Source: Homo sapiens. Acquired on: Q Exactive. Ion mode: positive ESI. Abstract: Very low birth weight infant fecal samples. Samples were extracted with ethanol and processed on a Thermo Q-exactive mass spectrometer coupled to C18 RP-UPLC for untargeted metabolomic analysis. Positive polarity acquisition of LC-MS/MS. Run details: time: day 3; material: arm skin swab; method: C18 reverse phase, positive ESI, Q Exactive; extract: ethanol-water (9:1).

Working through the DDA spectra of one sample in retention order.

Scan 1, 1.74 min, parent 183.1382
vs (> 70 %): 123.0805 99.0805 [C6H11O+ (C5H8O lost)] 97.0649 [C6H9O+ (C5H10O lost)]. s (30–70 %): 165.0912 137.0962 [C9H13O+ (C2H6O lost)] 125.0598 [C7H9O2+ (C4H10 lost)] 119.0857 [C9H11+ (C2H8O2 lost)] 113.9638 99.0441 [C5H7O2+ (C6H12 lost)] 95.0856 [C7H11+ (C4H8O2 lost)] 93.0700 [C7H9+ (C4H10O2 lost)] 81.0701 [C6H9+] 71.0495 [C4H7O+]. m (10–30 %): 183.1379 [C11H19O2+ (precursor)] 147.0806 131.9743 123.0443 109.1014 [C8H13+ (C3H6O2 lost)] 109.0649 [C7H9O+ (C4H10O lost)] 105.0700 [C8H9+ (C3H10O2 lost)] 95.0492 [C6H7O+ (C5H12O lost)] 73.0651 [C4H9O+].
Annotation: Composition C11H19O2+; not identified further. May be an in-source fragment.

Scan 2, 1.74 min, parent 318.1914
vs (> 70 %): 265.1436 [C15H21O4+ (2 H2O + NH3 lost)]. s (30–70 %): 283.1537 [C15H23O5+ (H2O + NH3 lost)] 99.0442 [C5H7O2+]. m (10–30 %): 266.1465 247.1333 [C15H19O3+ (H9NO3 lost)] 205.1226 [C13H17O2+] 183.1019 [C10H15O3+] 165.0912 [C10H13O2+] 151.0759 [C9H11O2+] 137.0964 [C9H13O+] 137.0598 [C8H9O2+] 123.0806 121.1012 109.0650 [C7H9O+] 101.0598 [C5H9O2+] 97.0650 [C6H9O+] 95.0493 [C6H7O+] 93.0702 [C7H9+]. w (≤ 10 %): 207.1023 [C12H15O3+] 149.0603 [C9H9O2+] 127.0754 [C7H11O2+] 85.0650 [C5H9O+].
Annotation: C15H28NO6+; most likely C15H24O6 as [M+NH4]+. No structure assigned.

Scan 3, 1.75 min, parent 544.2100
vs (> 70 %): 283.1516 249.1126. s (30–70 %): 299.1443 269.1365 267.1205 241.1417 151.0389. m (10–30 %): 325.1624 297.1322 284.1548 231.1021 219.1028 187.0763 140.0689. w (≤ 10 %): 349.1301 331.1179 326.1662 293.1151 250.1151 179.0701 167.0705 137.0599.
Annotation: No annotation.

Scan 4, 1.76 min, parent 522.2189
vs (> 70 %): 181.0861 [C10H13O3+] 127.0391 [C6H7O3+] 103.0391 [C4H7O3+]. s (30–70 %): 199.0968 [C10H15O4+] 163.0604 [C6H11O5+] 145.0498 [C6H9O4+] 85.0286 [C4H5O2+]. m (10–30 %): 307.1191 289.1082 279.1202 267.1206 265.1062 [C14H17O5+] 223.0961 [C12H15O4+] 209.0804 [C11H13O4+] 205.0506 [C11H9O4+] 139.0388 [C7H7O3+] 109.0288 [C6H5O2+] 99.0442 [C5H7O2+] 97.0286 [C5H5O2+]. w (≤ 10 %): 281.1354 187.0602 [C8H11O5+] 151.0391 [C8H7O3+].
Annotation: C22H36NO13+; most likely C22H32O13 as [M+NH4]+. No structure assigned.

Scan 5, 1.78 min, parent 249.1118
vs (> 70 %): 249.1121 [C14H17O4+ (precursor)]. m (10–30 %): 189.0912 [C12H13O2+ (C2H4O2 lost)] 187.0756 [C12H11O2+ (C2H6O2 lost)] 159.0807 [C11H11O+ (C3H6O3 lost)] 131.0856 [C10H11+]. w (≤ 10 %): 231.1021 [C14H15O3+ (H2O lost)] 221.1172 [C13H17O3+ (CO lost)] 216.0788 [C13H12O3+•] 215.1285 209.0788 205.0829 204.0784 [C12H12O3+•] 195.1020 [C11H15O3+ (C3H2O lost)] 188.0798 173.0962 [C12H13O+ (C2H4O3 lost)] 171.0804 [C12H11O+ (C2H6O3 lost)] 167.1066 [C10H15O2+ (C4H2O2 lost)] 161.0962 [C11H13O+ (C3H4O3 lost)] 157.0650 [C11H9O+ (C3H8O3 lost)] 145.0653 [C10H9O+] 129.0701 [C10H9+] 109.0650 [C7H9O+].
Annotation: Composition C14H17O4+; not identified further.

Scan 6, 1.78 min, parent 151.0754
vs (> 70 %): 123.0805. m (10–30 %): 151.0755 [C9H11O2+ (precursor)] 105.0700 [C8H9+ (CH2O2 lost)] 95.0856 [C7H11+ (C2O2 lost)]. w (≤ 10 %): 124.0839 81.0701 [C6H9+ (C3H2O2 lost)] 79.0545 [C6H7+ (C3H4O2 lost)] 67.0546 [C5H7+ (C4H4O2 lost)].
Annotation: Composition C9H11O2+; not identified further.

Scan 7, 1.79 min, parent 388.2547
vs (> 70 %): 89.0598 [C4H9O2+ (*CCOCCO)]. s (30–70 %): 133.0861 [C6H13O3+ (*CCOCCOCCO)]. m (10–30 %): 371.2280 [C16H35O9+ (NH3 lost)] 177.1124 [C8H17O4+ (*CCOCCOCCOCCO)]. w (≤ 10 %): 372.2314 134.0893 90.0631 87.0443 [C4H7O2+].
Annotation: [M+NH4]+ of C16H34O9: Octaethylene glycol, OCCOCCOCCOCCOCCOCCOCCOCCO. Class: Organooxygen compounds.
Ranked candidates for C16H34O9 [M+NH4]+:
  0.90 Octaethylene glycol, OCCOCCOCCOCCOCCOCCOCCOCCO
  0.10 other

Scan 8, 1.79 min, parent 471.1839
vs (> 70 %): 471.1840 [C20H32NaO11+ (precursor)]. m (10–30 %): 234.0866 [C11H15NaO4+•]. w (≤ 10 %): 441.1738 [C19H30NaO10+ (CH2O lost)] 440.1665 301.1061 [C17H17O5+] 293.1017 [C13H18NaO6+] 284.1548 283.1511 [C13H24NaO5+] 277.1043 [C13H18NaO5+] 259.0784 [C9H16NaO7+] 235.0915 219.0629 [C10H12NaO4+] 203.0527 [C6H12NaO6+] 201.0370 [C6H10NaO6+] 185.0423 [C6H10NaO5+] 157.0475 [C5H10NaO4+] 155.0704 [C8H11O3+] 140.0685 113.0211 [C3H6NaO3+] 112.0132 96.0186 95.0105 [C3H4NaO2+].
Annotation: C20H32NaO11+; most likely C20H32O11 as [M+Na]+. No structure assigned.
Ranked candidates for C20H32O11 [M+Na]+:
  0.15 COc1cc(OC(CO)COC2OC(CO)C(O)C(O)C2O)c(OC)cc1CCCO
  0.12 COc1cc(CCCO)cc(OC)c1OC(CO)COC1OC(CO)C(O)C(O)C1O (in silico)
  0.73 other
